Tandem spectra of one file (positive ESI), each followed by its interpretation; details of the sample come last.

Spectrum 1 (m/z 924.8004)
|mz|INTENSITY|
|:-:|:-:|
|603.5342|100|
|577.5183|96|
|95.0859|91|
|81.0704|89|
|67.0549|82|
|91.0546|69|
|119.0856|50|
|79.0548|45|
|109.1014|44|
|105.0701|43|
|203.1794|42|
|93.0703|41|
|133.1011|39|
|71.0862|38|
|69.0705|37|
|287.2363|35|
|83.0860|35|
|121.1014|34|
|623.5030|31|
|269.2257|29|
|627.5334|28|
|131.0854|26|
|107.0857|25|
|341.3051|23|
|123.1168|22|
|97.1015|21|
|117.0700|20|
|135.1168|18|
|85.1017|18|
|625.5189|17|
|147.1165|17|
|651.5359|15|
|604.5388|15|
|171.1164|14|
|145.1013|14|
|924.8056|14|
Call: [M+NH4]+ of TG 56:6, C59H102O6 (rule-based lipid annotation). Retention time: 18.6 min.
Peaks:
67.0549: C5H7+
69.0705: C5H9+
71.0862: C5H11+
79.0548: C6H7+
81.0704: C6H9+
83.0860: C6H11+
85.1017: C6H13+
91.0546: C7H7+
93.0703: C7H9+
95.0859: C7H11+
97.1015: C7H13+
105.0701: C8H9+
107.0857: C8H11+
109.1014: C8H13+
117.0700: C9H9+
119.0856: C9H11+
121.1014: C9H13+
123.1168: C9H15+
131.0854: C10H11+
133.1011: C10H13+
135.1168: C10H15+
145.1013: C11H13+
147.1165: C11H15+
171.1164: C13H15+
203.1794: C15H23+
341.3051: C21H41O3+
625.5189: C41H69O4+
651.5359: C43H71O4+
924.8056: C59H106NO6+ precursor

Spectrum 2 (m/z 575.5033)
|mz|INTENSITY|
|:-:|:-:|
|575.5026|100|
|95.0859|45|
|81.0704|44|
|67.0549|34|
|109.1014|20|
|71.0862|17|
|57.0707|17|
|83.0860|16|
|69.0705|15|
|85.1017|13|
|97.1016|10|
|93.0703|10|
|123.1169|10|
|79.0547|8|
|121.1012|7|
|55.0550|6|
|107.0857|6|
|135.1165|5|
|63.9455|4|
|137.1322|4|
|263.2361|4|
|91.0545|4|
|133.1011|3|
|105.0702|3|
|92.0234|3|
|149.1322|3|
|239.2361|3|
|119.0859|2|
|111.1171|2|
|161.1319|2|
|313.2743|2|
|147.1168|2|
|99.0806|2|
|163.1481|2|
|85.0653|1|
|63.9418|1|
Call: Composition C37H67O4+; not identified further. Likely class: Glycerolipids. (p = 1.00). Retention time: 18.6 min.
Peaks:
55.0550: C4H7+
57.0707: C4H9+
67.0549: C5H7+
69.0705: C5H9+
71.0862: C5H11+
79.0547: C6H7+
81.0704: C6H9+
83.0860: C6H11+
85.1017: C6H13+
91.0545: C7H7+
93.0703: C7H9+
95.0859: C7H11+
97.1016: C7H13+
105.0702: C8H9+
107.0857: C8H11+
109.1014: C8H13+
111.1171: C8H15+
119.0859: C9H11+
121.1012: C9H13+
123.1169: C9H15+
133.1011: C10H13+
135.1165: C10H15+
137.1322: C10H17+
149.1322: C11H17+
161.1319: C12H17+
313.2743: C19H37O3+
575.5026: C37H67O4+ precursor

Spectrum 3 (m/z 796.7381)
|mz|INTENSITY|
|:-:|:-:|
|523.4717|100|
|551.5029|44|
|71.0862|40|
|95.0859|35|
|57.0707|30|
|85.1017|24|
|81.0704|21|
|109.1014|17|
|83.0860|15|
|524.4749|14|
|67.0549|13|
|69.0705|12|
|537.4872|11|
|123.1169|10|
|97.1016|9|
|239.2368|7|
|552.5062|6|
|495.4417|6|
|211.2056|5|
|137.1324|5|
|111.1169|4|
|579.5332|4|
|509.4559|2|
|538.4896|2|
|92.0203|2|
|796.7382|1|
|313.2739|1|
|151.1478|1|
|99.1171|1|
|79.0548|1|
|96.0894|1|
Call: Lipid: TG 46:0 (C49H94O6, [M+NH4]+). Retention time: 18.6 min.
Peaks:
57.0707: C4H9+
67.0549: C5H7+
69.0705: C5H9+
71.0862: C5H11+
81.0704: C6H9+
83.0860: C6H11+
85.1017: C6H13+
95.0859: C7H11+
97.1016: C7H13+
109.1014: C8H13+
111.1169: C8H15+
123.1169: C9H15+
137.1324: C10H17+
211.2056: C14H27O+
239.2368: C16H31O+
495.4417: C31H59O4+
796.7382: C49H98NO6+ precursor

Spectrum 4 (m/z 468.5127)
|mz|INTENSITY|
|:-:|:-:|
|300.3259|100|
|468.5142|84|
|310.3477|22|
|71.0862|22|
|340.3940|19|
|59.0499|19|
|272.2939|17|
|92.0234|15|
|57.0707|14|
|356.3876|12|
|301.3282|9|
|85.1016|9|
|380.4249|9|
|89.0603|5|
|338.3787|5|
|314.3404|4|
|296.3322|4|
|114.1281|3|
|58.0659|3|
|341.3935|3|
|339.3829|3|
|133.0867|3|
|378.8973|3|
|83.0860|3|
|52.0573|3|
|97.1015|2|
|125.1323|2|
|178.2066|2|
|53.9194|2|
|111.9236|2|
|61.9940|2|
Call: Composition C31H66NO+; not identified further. Likely class: Organonitrogen compounds. (p = 0.99). Retention time: 18.6 min.
Peaks:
57.0707: C4H9+
59.0499: C3H7O+
71.0862: C5H11+
85.1016: C6H13+
300.3259: C19H42NO+
310.3477: C21H44N+
338.3787: C23H48N+
340.3940: C23H50N+
380.4249: C26H54N+
468.5142: C31H66NO+ precursor

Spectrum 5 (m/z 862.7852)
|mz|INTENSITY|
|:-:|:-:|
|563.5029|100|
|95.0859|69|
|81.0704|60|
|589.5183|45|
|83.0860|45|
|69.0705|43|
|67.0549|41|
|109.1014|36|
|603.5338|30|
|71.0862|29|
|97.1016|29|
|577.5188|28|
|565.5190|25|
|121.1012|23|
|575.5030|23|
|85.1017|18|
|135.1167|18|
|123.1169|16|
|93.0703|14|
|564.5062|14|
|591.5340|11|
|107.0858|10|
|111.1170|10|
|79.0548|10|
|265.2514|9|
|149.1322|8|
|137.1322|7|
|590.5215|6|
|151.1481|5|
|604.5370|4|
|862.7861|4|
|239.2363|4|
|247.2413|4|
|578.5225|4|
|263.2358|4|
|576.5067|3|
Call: [M+NH4]+ of TG 51:2, C54H100O6 (rule-based lipid annotation). Retention time: 18.7 min.
Peaks:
67.0549: C5H7+
69.0705: C5H9+
71.0862: C5H11+
79.0548: C6H7+
81.0704: C6H9+
83.0860: C6H11+
85.1017: C6H13+
93.0703: C7H9+
95.0859: C7H11+
97.1016: C7H13+
107.0858: C8H11+
109.1014: C8H13+
111.1170: C8H15+
121.1012: C9H13+
123.1169: C9H15+
135.1167: C10H15+
137.1322: C10H17+
149.1322: C11H17+
151.1481: C11H19+
565.5190: C36H69O4+
577.5188: C37H69O4+
862.7861: C54H104NO6+ precursor

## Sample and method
Species: Homo sapiens
Acquired on: Q-Exactive MS
Study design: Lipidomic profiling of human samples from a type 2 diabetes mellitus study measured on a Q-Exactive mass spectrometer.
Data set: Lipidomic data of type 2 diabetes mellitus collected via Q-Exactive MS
Keywords: metabolomics
